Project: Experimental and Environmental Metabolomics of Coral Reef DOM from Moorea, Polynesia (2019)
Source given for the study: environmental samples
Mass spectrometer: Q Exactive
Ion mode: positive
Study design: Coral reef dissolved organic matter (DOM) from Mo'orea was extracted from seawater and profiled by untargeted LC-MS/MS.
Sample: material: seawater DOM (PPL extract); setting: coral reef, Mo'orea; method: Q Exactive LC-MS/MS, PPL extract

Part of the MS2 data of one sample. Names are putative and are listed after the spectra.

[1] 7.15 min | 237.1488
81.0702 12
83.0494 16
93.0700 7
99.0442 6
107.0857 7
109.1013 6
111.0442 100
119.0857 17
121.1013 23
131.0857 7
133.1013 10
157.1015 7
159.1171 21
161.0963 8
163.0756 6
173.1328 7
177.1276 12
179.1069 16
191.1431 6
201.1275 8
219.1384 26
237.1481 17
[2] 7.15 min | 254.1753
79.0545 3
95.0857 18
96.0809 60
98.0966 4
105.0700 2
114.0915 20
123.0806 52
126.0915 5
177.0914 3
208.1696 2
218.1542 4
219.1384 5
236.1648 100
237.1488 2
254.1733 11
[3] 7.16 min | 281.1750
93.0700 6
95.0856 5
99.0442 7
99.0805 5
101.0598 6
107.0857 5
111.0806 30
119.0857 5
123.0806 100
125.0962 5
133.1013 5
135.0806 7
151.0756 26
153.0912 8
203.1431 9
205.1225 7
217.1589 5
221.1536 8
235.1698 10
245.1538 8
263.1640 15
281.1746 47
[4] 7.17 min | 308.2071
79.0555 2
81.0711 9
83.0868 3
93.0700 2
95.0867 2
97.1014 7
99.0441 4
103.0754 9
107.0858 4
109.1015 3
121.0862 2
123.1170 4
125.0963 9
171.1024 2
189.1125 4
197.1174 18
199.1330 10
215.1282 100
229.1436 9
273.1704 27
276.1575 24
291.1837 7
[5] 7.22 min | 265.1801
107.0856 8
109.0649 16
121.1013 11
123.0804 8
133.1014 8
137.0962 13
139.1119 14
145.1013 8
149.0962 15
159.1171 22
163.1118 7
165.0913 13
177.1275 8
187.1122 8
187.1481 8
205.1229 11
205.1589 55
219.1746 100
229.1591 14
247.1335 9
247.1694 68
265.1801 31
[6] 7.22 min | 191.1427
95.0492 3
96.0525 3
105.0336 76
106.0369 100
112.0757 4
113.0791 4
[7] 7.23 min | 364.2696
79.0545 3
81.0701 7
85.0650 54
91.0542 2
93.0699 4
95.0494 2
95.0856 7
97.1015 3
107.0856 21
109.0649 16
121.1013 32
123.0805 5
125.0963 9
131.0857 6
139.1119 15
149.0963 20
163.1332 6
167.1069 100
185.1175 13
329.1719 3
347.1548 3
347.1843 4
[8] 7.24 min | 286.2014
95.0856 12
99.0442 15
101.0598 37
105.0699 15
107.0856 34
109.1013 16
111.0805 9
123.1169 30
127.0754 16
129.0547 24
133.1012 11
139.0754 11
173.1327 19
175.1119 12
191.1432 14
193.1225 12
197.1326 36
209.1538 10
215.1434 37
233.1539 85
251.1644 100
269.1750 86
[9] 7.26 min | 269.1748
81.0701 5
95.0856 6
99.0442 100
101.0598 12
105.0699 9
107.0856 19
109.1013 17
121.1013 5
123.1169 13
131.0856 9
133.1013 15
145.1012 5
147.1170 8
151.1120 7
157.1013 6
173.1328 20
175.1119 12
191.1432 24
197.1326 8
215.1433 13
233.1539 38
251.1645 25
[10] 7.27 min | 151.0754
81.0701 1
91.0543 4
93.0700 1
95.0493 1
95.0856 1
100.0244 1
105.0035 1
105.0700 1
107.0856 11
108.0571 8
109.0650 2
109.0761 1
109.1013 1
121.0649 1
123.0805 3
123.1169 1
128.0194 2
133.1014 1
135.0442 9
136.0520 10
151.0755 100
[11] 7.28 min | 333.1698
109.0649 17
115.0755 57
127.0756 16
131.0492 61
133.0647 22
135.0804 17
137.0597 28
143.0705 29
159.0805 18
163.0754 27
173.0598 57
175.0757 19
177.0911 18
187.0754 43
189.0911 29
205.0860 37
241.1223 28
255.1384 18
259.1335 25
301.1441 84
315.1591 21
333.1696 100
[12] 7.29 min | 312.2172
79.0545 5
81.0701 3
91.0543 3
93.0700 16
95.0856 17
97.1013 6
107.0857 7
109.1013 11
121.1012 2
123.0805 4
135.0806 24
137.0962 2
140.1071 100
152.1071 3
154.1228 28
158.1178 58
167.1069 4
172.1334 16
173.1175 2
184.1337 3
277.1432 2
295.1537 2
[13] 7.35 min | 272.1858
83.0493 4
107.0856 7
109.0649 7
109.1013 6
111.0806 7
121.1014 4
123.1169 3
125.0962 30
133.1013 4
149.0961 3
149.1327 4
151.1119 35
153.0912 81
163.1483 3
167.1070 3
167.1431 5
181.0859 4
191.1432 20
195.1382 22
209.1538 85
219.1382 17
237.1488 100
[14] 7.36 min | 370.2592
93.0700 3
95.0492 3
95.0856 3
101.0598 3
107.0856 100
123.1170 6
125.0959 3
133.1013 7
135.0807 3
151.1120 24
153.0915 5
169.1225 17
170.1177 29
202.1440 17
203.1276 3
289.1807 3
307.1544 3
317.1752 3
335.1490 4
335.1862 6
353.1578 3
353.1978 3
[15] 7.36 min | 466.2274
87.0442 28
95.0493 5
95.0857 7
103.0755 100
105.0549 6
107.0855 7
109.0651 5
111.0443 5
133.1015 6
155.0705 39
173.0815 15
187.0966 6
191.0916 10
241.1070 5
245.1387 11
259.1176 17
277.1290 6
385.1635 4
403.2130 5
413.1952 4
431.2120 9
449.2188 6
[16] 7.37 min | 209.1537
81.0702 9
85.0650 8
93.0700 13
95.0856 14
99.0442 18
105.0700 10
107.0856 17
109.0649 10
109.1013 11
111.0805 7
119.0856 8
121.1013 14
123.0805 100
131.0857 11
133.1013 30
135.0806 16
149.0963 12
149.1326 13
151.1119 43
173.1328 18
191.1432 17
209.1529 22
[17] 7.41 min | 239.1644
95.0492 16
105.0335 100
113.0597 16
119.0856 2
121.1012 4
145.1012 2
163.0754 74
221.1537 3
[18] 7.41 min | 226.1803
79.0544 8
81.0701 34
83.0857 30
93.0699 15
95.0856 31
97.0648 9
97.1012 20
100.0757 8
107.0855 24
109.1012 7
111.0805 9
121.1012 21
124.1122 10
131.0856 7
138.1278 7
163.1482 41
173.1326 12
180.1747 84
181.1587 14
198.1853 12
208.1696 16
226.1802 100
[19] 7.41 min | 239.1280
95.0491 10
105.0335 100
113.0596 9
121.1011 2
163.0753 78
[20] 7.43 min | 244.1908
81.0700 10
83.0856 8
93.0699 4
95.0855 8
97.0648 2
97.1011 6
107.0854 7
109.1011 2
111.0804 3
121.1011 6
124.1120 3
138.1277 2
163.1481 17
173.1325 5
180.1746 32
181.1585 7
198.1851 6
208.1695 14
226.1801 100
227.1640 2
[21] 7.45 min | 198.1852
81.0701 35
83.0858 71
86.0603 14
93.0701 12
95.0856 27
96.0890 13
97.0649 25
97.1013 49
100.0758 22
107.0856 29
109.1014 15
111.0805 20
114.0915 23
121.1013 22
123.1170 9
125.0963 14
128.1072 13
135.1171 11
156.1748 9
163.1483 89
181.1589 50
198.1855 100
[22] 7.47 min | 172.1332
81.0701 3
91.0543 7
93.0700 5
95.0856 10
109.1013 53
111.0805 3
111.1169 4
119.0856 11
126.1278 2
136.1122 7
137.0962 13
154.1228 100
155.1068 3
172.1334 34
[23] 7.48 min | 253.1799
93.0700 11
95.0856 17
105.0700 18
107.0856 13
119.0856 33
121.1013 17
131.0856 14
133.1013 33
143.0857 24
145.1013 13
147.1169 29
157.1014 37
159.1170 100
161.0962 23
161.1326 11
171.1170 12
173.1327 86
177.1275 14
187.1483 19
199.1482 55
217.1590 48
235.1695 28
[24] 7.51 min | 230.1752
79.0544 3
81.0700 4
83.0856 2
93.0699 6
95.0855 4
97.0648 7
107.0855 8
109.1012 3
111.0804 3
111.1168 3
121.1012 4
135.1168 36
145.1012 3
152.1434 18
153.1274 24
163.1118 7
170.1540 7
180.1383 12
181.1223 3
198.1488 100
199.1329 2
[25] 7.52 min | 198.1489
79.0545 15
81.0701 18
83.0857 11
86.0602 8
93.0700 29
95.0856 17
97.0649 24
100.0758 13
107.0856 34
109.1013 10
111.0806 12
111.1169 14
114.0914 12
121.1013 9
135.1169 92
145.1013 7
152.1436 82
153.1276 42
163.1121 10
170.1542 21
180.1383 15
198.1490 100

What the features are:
1 (237.1488): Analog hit: 7-methylidene-10-oxo-4-propan-2-ylundec-5-enoic acid | C=C(C=CC(CCC(=O)O)C(C)C)CCC(C)=O | [M+H]+ | delta -16.0313 | -CH4. Likely C14H20O3, observed as [M+H]+. The formula is firmer than the structure.
Annotated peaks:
  m/z 237.1481 C14H21O3+ (precursor)
  m/z 219.1384 C14H19O2+ (H2O lost)
  m/z 201.1275 C14H17O+ (2 H2O lost)
  m/z 179.1069 C11H15O2+ (C3H6O lost)
  m/z 177.1276 C12H17O+ (C2H4O2 lost)
  m/z 173.1328 C13H17+ (CH2O2 + H2O lost)
  m/z 163.0756 C10H11O2+ (C4H10O lost)
  m/z 161.0963 C11H13O+ (C3H8O2 lost)
  m/z 159.1171 C12H15+ (C2H6O3 lost)
  m/z 157.1015 C12H13+ (C2H8O3 lost)
  m/z 133.1013 C10H13+
  m/z 131.0857 C10H11+
  m/z 119.0857 C9H11+
  m/z 111.0442 C6H7O2+
  m/z 109.1013 C8H13+
  m/z 107.0857 C8H11+
  m/z 99.0442 C5H7O2+
  m/z 93.0700 C7H9+
  m/z 81.0702 C6H9+
2 (254.1753): Ion formula C14H24NO3+; adduct and structure open. Confidence 1.00.
Annotated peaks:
  m/z 254.1733 C14H24NO3+ (precursor)
  m/z 236.1648 C14H22NO2+ (H2O lost)
  m/z 219.1384 C14H19O2+ (H2O + NH3 lost)
  m/z 126.0915 C7H12NO+
  m/z 123.0806 C8H11O+
  m/z 114.0915 C6H12NO+
  m/z 98.0966 C6H12N+
  m/z 96.0809 C6H10N+
  m/z 95.0857 C7H11+
3 (281.1750): Ion formula C16H25O4+; adduct and structure open. Confidence 1.00.
Annotated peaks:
  m/z 281.1746 C16H25O4+ (precursor)
  m/z 263.1640 C16H23O3+ (H2O lost)
  m/z 245.1538 C16H21O2+ (2 H2O lost)
  m/z 235.1698 C15H23O2+ (CH2O2 lost)
  m/z 221.1536 C14H21O2+ (C2H4O2 lost)
  m/z 217.1589 C15H21O+ (CH2O2 + H2O lost)
  m/z 205.1225 C13H17O2+ (C3H8O2 lost)
  m/z 203.1431 C14H19O+ (C2H6O3 lost)
  m/z 153.0912 C9H13O2+
  m/z 151.0756 C9H11O2+
  m/z 135.0806 C9H11O+
  m/z 133.1013 C10H13+
  m/z 125.0962 C8H13O+
  m/z 123.0806 C8H11O+
  m/z 119.0857 C9H11+
  m/z 111.0806 C7H11O+
  m/z 107.0857 C8H11+
  m/z 101.0598 C5H9O2+
  m/z 99.0805 C6H11O+
  m/z 99.0442 C5H7O2+
  m/z 95.0856 C7H11+
  m/z 93.0700 C7H9+
4 (308.2071): Likely formula C14H26O6 ([M+NH4]+, ion C14H30NO6+). Likely class: Hydroxy acids and derivatives. Confidence 0.98.
Structure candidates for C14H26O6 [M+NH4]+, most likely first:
  13% COCCOCCOC(=O)CCCCCCCC(=O)O (in silico)
  87% not listed
Annotated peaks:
  m/z 273.1704 C14H25O5+ (H2O + NH3 lost)
  m/z 229.1436 C12H21O4+ (C2H9NO2 lost)
  m/z 215.1282 C11H19O4+ (C3H11NO2 lost)
  m/z 199.1330 C11H19O3+
  m/z 197.1174 C11H17O3+
  m/z 189.1125 C9H17O4+
  m/z 125.0963 C8H13O+
  m/z 107.0858 C8H11+
  m/z 103.0754 C5H11O2+
  m/z 99.0441 C5H7O2+
  m/z 97.1014 C7H13+
5 (265.1801): Likely formula C16H24O3 ([M+H]+, ion C16H25O3+).
Annotated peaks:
  m/z 265.1801 C16H25O3+ (precursor)
  m/z 247.1694 C16H23O2+ (H2O lost)
  m/z 229.1591 C16H21O+ (2 H2O lost)
  m/z 219.1746 C15H23O+ (CH2O2 lost)
  m/z 205.1589 C14H21O+ (C2H4O2 lost)
  m/z 205.1229 C13H17O2+ (C3H8O lost)
  m/z 187.1481 C14H19+ (C2H6O3 lost)
  m/z 187.1122 C13H15O+ (C3H10O2 lost)
  m/z 177.1275 C12H17O+ (C4H8O2 lost)
  m/z 165.0913 C10H13O2+
  m/z 163.1118 C11H15O+
  m/z 159.1171 C12H15+
  m/z 149.0962 C10H13O+
  m/z 145.1013 C11H13+
  m/z 139.1119 C9H15O+
  m/z 137.0962 C9H13O+
  m/z 133.1014 C10H13+
  m/z 123.0804 C8H11O+
  m/z 109.0649 C7H9O+
  m/z 107.0856 C8H11+
6 (191.1427): No confident match or formula.
7 (364.2696): Likely formula C18H34O6 ([M+NH4]+, ion C18H38NO6+).
Annotated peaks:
  m/z 185.1175 C10H17O3+
  m/z 167.1069 C10H15O2+
  m/z 163.1332 C8H19O3+
  m/z 149.0963 C10H13O+
  m/z 139.1119 C9H15O+
  m/z 131.0857 C10H11+
  m/z 125.0963 C8H13O+
  m/z 123.0805 C8H11O+
  m/z 109.0649 C7H9O+
  m/z 107.0856 C8H11+
  m/z 95.0856 C7H11+
  m/z 93.0699 C7H9+
  m/z 85.0650 C5H9O+
  m/z 81.0701 C6H9+
8 (286.2014): Likely formula C15H24O4 ([M+NH4]+, ion C15H28NO4+).
Annotated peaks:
  m/z 269.1750 C15H25O4+ (NH3 lost)
  m/z 251.1644 C15H23O3+ (H2O + NH3 lost)
  m/z 233.1539 C15H21O2+ (2 H2O + NH3 lost)
  m/z 215.1434 C15H19O+ (H9NO3 lost)
  m/z 209.1538 C13H21O2+ (C2H7NO2 lost)
  m/z 197.1326 C15H17+ (H11NO4 lost)
  m/z 193.1225 C12H17O2+ (C3H11NO2 lost)
  m/z 191.1432 C13H19O+ (C2H9NO3 lost)
  m/z 175.1119 C12H15O+
  m/z 173.1327 C13H17+
  m/z 139.0754 C8H11O2+
  m/z 133.1012 C10H13+
  m/z 129.0547 C6H9O3+
  m/z 127.0754 C7H11O2+
  m/z 123.1169 C9H15+
  m/z 111.0805 C7H11O+
  m/z 109.1013 C8H13+
  m/z 107.0856 C8H11+
  m/z 105.0699 C8H9+
  m/z 101.0598 C5H9O2+
  m/z 99.0442 C5H7O2+
  m/z 95.0856 C7H11+
9 (269.1748): Ion formula C15H25O4+; adduct and structure open.
Annotated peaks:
  m/z 251.1645 C15H23O3+ (H2O lost)
  m/z 233.1539 C15H21O2+ (2 H2O lost)
  m/z 215.1433 C15H19O+ (3 H2O lost)
  m/z 197.1326 C15H17+ (H8O4 lost)
  m/z 191.1432 C13H19O+ (C2H6O3 lost)
  m/z 175.1119 C12H15O+ (C3H10O3 lost)
  m/z 173.1328 C13H17+ (C2H8O4 lost)
  m/z 157.1013 C12H13+
  m/z 151.1120 C10H15O+
  m/z 147.1170 C11H15+
  m/z 145.1012 C11H13+
  m/z 133.1013 C10H13+
  m/z 131.0856 C10H11+
  m/z 123.1169 C9H15+
  m/z 109.1013 C8H13+
  m/z 107.0856 C8H11+
  m/z 105.0699 C8H9+
  m/z 101.0598 C5H9O2+
  m/z 99.0442 C5H7O2+
  m/z 95.0856 C7H11+
  m/z 81.0701 C6H9+
10 (151.0754): Ion formula C9H11O2+; adduct and structure open. Likely class: Phenols. Confidence 1.00.
Structure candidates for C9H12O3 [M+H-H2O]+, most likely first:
  13% 2,6-Dimethoxy-4-methylphenol, COc1cc(C)cc(OC)c1O
  87% not listed
Annotated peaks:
  m/z 151.0755 C9H11O2+ (precursor)
  m/z 136.0520 C8H8O2+•
  m/z 135.0442 C8H7O2+ (CH4 lost)
  m/z 123.0805 C8H11O+ (CO lost)
  m/z 121.0649 C8H9O+ (CH2O lost)
  m/z 109.0650 C7H9O+ (C2H2O lost)
  m/z 108.0571 C7H8O+•
  m/z 107.0856 C8H11+ (CO2 lost)
  m/z 105.0700 C8H9+ (CH2O2 lost)
  m/z 95.0856 C7H11+ (C2O2 lost)
  m/z 95.0493 C6H7O+ (C3H4O lost)
  m/z 93.0700 C7H9+ (C2H2O2 lost)
  m/z 91.0543 C7H7+ (C2H4O2 lost)
  m/z 81.0701 C6H9+ (C3H2O2 lost)
11 (333.1698): Ion formula C19H25O5+; adduct and structure open.
Annotated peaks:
  m/z 333.1696 C19H25O5+ (precursor)
  m/z 315.1591 C19H23O4+ (H2O lost)
  m/z 301.1441 C18H21O4+ (CH4O lost)
  m/z 259.1335 C16H19O3+ (C3H6O2 lost)
  m/z 255.1384 C17H19O2+ (C2H6O3 lost)
  m/z 241.1223 C16H17O2+ (C3H8O3 lost)
  m/z 205.0860 C12H13O3+
  m/z 189.0911 C12H13O2+
  m/z 187.0754 C12H11O2+
  m/z 177.0911 C11H13O2+
  m/z 175.0757 C11H11O2+
  m/z 173.0598 C11H9O2+
  m/z 163.0754 C10H11O2+
  m/z 159.0805 C11H11O+
  m/z 143.0705 C7H11O3+
  m/z 137.0597 C8H9O2+
  m/z 135.0804 C9H11O+
  m/z 133.0647 C9H9O+
  m/z 131.0492 C9H7O+
  m/z 127.0756 C7H11O2+
  m/z 115.0755 C6H11O2+
  m/z 109.0649 C7H9O+
12 (312.2172): Ion formula C17H30NO4+; adduct and structure open.
Annotated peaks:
  m/z 172.1334 C9H18NO2+
  m/z 158.1178 C8H16NO2+
  m/z 154.1228 C9H16NO+
  m/z 140.1071 C8H14NO+
  m/z 135.0806 C9H11O+
  m/z 109.1013 C8H13+
  m/z 107.0857 C8H11+
  m/z 97.1013 C7H13+
  m/z 95.0856 C7H11+
  m/z 93.0700 C7H9+
  m/z 79.0545 C6H7+
13 (272.1858): Ion formula C14H26NO4+; adduct and structure open.
Annotated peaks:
  m/z 237.1488 C14H21O3+ (H2O + NH3 lost)
  m/z 219.1382 C14H19O2+ (2 H2O + NH3 lost)
  m/z 209.1538 C13H21O2+ (CH5NO2 lost)
  m/z 195.1382 C12H19O2+ (C2H7NO2 lost)
  m/z 191.1432 C13H19O+ (CH7NO3 lost)
  m/z 167.1431 C11H19O+
  m/z 153.0912 C9H13O2+
  m/z 151.1119 C10H15O+
  m/z 125.0962 C8H13O+
  m/z 111.0806 C7H11O+
  m/z 109.1013 C8H13+
  m/z 109.0649 C7H9O+
  m/z 107.0856 C8H11+
  m/z 83.0493 C5H7O+
14 (370.2592): Ion formula C20H36NO5+; adduct and structure open.
Annotated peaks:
  m/z 202.1440 C10H20NO3+
  m/z 170.1177 C9H16NO2+
  m/z 169.1225 C10H17O2+
  m/z 153.0915 C9H13O2+
  m/z 151.1120 C10H15O+
  m/z 133.1013 C10H13+
  m/z 123.1170 C9H15+
  m/z 107.0856 C8H11+
15 (466.2274): Likely formula C20H32O11 ([M+NH4]+, ion C20H36NO11+). Confidence 0.98.
Structure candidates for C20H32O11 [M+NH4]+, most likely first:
  27% CC(O)CC(=O)OC(C)CC(=O)OC(C)CC(=O)OC(C)CC(=O)OC(C)CC(=O)O
  73% not listed
Annotated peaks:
  m/z 277.1290 C12H21O7+
  m/z 259.1176 C12H19O6+
  m/z 245.1387 C12H21O5+
  m/z 241.1070 C12H17O5+
  m/z 191.0916 C8H15O5+
  m/z 187.0966 C9H15O4+
  m/z 173.0815 C8H13O4+
  m/z 155.0705 C8H11O3+
  m/z 133.1015 C10H13+
  m/z 111.0443 C6H7O2+
  m/z 109.0651 C7H9O+
  m/z 107.0855 C8H11+
  m/z 105.0549 C4H9O3+
  m/z 103.0755 C5H11O2+
  m/z 95.0857 C7H11+
  m/z 95.0493 C6H7O+
  m/z 87.0442 C4H7O2+
16 (209.1537): Ion formula C13H21O2+; adduct and structure open. Confidence 1.00.
Annotated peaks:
  m/z 209.1529 C13H21O2+ (precursor)
  m/z 191.1432 C13H19O+ (H2O lost)
  m/z 173.1328 C13H17+ (2 H2O lost)
  m/z 151.1119 C10H15O+ (C3H6O lost)
  m/z 149.1326 C11H17+ (C2H4O2 lost)
  m/z 149.0963 C10H13O+ (C3H8O lost)
  m/z 135.0806 C9H11O+ (C4H10O lost)
  m/z 133.1013 C10H13+ (C3H8O2 lost)
  m/z 131.0857 C10H11+ (C3H10O2 lost)
  m/z 123.0805 C8H11O+ (C5H10O lost)
  m/z 119.0856 C9H11+ (C4H10O2 lost)
  m/z 111.0805 C7H11O+ (C6H10O lost)
  m/z 109.1013 C8H13+
  m/z 109.0649 C7H9O+
  m/z 107.0856 C8H11+
  m/z 105.0700 C8H9+
  m/z 99.0442 C5H7O2+
  m/z 95.0856 C7H11+
  m/z 93.0700 C7H9+
  m/z 85.0650 C5H9O+
  m/z 81.0702 C6H9+
17 (239.1644): Ion formula C14H23O3+; adduct and structure open. Confidence 0.96.
Annotated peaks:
  m/z 113.0597 C6H9O2+
  m/z 105.0335 C7H5O+
  m/z 95.0492 C6H7O+
18 (226.1803): Level 3: related to the [M+H-H2O]+ ion of Brassylic acid, O=C(O)CCCCCCCCCCCC(=O)O, with +HN -O (-0.9840 Da). That gives C13H24NO2+. Likely change: O replaced by NH (such as acid to amide). The link is tentative. May be an in-source fragment of 20.
Annotated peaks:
  m/z 226.1802 C13H24NO2+ (precursor)
  m/z 208.1696 C13H22NO+ (H2O lost)
  m/z 181.1587 C12H21O+ (CH3NO lost)
  m/z 180.1747 C12H22N+ (CH2O2 lost)
  m/z 173.1326 C13H17+ (2 H2O + NH3 lost)
  m/z 163.1482 C12H19+ (CH5NO2 lost)
  m/z 138.1278 C9H16N+ (C4H8O2 lost)
  m/z 131.0856 C10H11+ (C3H13NO2 lost)
  m/z 124.1122 C8H14N+
  m/z 111.0805 C7H11O+
  m/z 109.1012 C8H13+
  m/z 107.0855 C8H11+
  m/z 100.0757 C5H10NO+
  m/z 97.1012 C7H13+
  m/z 97.0648 C6H9O+
  m/z 95.0856 C7H11+
  m/z 93.0699 C7H9+
  m/z 83.0857 C6H11+
  m/z 81.0701 C6H9+
  m/z 79.0544 C6H7+
19 (239.1280): Likely formula C13H18O4 ([M+H]+, ion C13H19O4+). Likely class: Benzene and substituted derivatives. Confidence 0.99.
Annotated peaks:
  m/z 163.0753 C10H11O2+ (C3H8O2 lost)
  m/z 113.0596 C6H9O2+
  m/z 105.0335 C7H5O+
  m/z 95.0491 C6H7O+
20 (244.1908): Likely formula C13H25NO3 ([M+H]+, ion C13H26NO3+). Likely class: Fatty Acyls.
Structure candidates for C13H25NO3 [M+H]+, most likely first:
  21% 13-amino-13-oxotridecanoic acid, NC(=O)CCCCCCCCCCCC(=O)O (in silico)
  79% not listed
Annotated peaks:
  m/z 226.1801 C13H24NO2+ (H2O lost)
  m/z 208.1695 C13H22NO+ (2 H2O lost)
  m/z 198.1851 C12H24NO+ (CH2O2 lost)
  m/z 181.1585 C12H21O+ (CH5NO2 lost)
  m/z 180.1746 C12H22N+ (CH2O2 + H2O lost)
  m/z 173.1325 C13H17+ (H9NO3 lost)
  m/z 163.1481 C12H19+ (CH7NO3 lost)
  m/z 107.0854 C8H11+
  m/z 97.1011 C7H13+
  m/z 95.0855 C7H11+
  m/z 83.0856 C6H11+
  m/z 81.0700 C6H9+
21 (198.1852): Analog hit: 3-hydroxylauric acid | CCCCCCCCCC(O)CC(=O)O | [M+H-H2O]+ | delta -0.9840 | +HN -O. Ion formula C12H24NO+. Likely change: O replaced by NH (such as acid to amide).
Annotated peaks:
  m/z 198.1855 C12H24NO+ (precursor)
  m/z 181.1589 C12H21O+ (NH3 lost)
  m/z 163.1483 C12H19+ (H2O + NH3 lost)
  m/z 135.1171 C10H15+ (C2H9NO lost)
  m/z 128.1072 C7H14NO+ (C5H10 lost)
  m/z 125.0963 C8H13O+ (C4H11N lost)
  m/z 123.1170 C9H15+ (C3H9NO lost)
  m/z 114.0915 C6H12NO+ (C6H12 lost)
  m/z 111.0805 C7H11O+ (C5H13N lost)
  m/z 109.1014 C8H13+ (C4H11NO lost)
  m/z 107.0856 C8H11+ (C4H13NO lost)
  m/z 100.0758 C5H10NO+ (C7H14 lost)
  m/z 97.1013 C7H13+
  m/z 97.0649 C6H9O+
  m/z 95.0856 C7H11+
  m/z 93.0701 C7H9+
  m/z 86.0603 C4H8NO+
  m/z 83.0858 C6H11+
  m/z 81.0701 C6H9+
22 (172.1332): Level 2: gabapentin | C9H17NO2 | [M+H]+ | NCC1(CC(=O)O)CCCCC1. Compound class: Carboxylic acids and derivatives.
Annotated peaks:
  m/z 172.1334 C9H18NO2+ (precursor)
  m/z 155.1068 C9H15O2+ (NH3 lost)
  m/z 154.1228 C9H16NO+ (H2O lost)
  m/z 137.0962 C9H13O+ (H2O + NH3 lost)
  m/z 136.1122 C9H14N+ (2 H2O lost)
  m/z 126.1278 C8H16N+ (CH2O2 lost)
  m/z 119.0856 C9H11+ (2 H2O + NH3 lost)
  m/z 109.1013 C8H13+ (CH5NO2 lost)
  m/z 95.0856 C7H11+ (C2H7NO2 lost)
  m/z 93.0700 C7H9+ (C2H9NO2 lost)
  m/z 91.0543 C7H7+ (C2H11NO2 lost)
  m/z 81.0701 C6H9+ (C3H9NO2 lost)
23 (253.1799): Likely formula C15H24O3 ([M+H]+, ion C15H25O3+).
Annotated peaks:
  m/z 235.1695 C15H23O2+ (H2O lost)
  m/z 217.1590 C15H21O+ (2 H2O lost)
  m/z 199.1482 C15H19+ (3 H2O lost)
  m/z 187.1483 C14H19+ (CH6O3 lost)
  m/z 177.1275 C12H17O+ (C3H8O2 lost)
  m/z 173.1327 C13H17+ (C2H8O3 lost)
  m/z 171.1170 C13H15+ (C2H10O3 lost)
  m/z 161.1326 C12H17+ (C3H8O3 lost)
  m/z 159.1170 C12H15+ (C3H10O3 lost)
  m/z 157.1014 C12H13+ (C3H12O3 lost)
  m/z 147.1169 C11H15+
  m/z 133.1013 C10H13+
  m/z 131.0856 C10H11+
  m/z 119.0856 C9H11+
  m/z 107.0856 C8H11+
  m/z 105.0700 C8H9+
  m/z 95.0856 C7H11+
  m/z 93.0700 C7H9+
24 (230.1752): Likely formula C12H23NO3 ([M+H]+, ion C12H24NO3+). Likely class: Fatty Acyls.
Annotated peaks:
  m/z 198.1488 C11H20NO2+ (CH4O lost)
  m/z 180.1383 C11H18NO+ (CH6O2 lost)
  m/z 170.1540 C10H20NO+ (C2H4O2 lost)
  m/z 163.1118 C11H15O+ (CH9NO2 lost)
  m/z 153.1274 C10H17O+ (C2H7NO2 lost)
  m/z 152.1434 C10H18N+ (C2H6O3 lost)
  m/z 135.1168 C10H15+ (C2H9NO3 lost)
  m/z 107.0855 C8H11+
  m/z 97.0648 C6H9O+
  m/z 95.0855 C7H11+
  m/z 93.0699 C7H9+
  m/z 81.0700 C6H9+
25 (198.1489): Ion formula C11H20NO2+; adduct and structure open.
Annotated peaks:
  m/z 198.1490 C11H20NO2+ (precursor)
  m/z 180.1383 C11H18NO+ (H2O lost)
  m/z 170.1542 C10H20NO+ (CO lost)
  m/z 163.1121 C11H15O+ (H2O + NH3 lost)
  m/z 153.1276 C10H17O+ (CH3NO lost)
  m/z 152.1436 C10H18N+ (CH2O2 lost)
  m/z 145.1013 C11H13+ (2 H2O + NH3 lost)
  m/z 135.1169 C10H15+ (CH5NO2 lost)
  m/z 114.0914 C6H12NO+ (C5H8O lost)
  m/z 111.1169 C8H15+ (C3H5NO2 lost)
  m/z 111.0806 C7H11O+ (C4H9NO lost)
  m/z 109.1013 C8H13+ (C3H7NO2 lost)
  m/z 107.0856 C8H11+ (C3H9NO2 lost)
  m/z 100.0758 C5H10NO+ (C6H10O lost)
  m/z 97.0649 C6H9O+
  m/z 95.0856 C7H11+
  m/z 93.0700 C7H9+
  m/z 86.0602 C4H8NO+
  m/z 83.0857 C6H11+
  m/z 81.0701 C6H9+
  m/z 79.0545 C6H7+
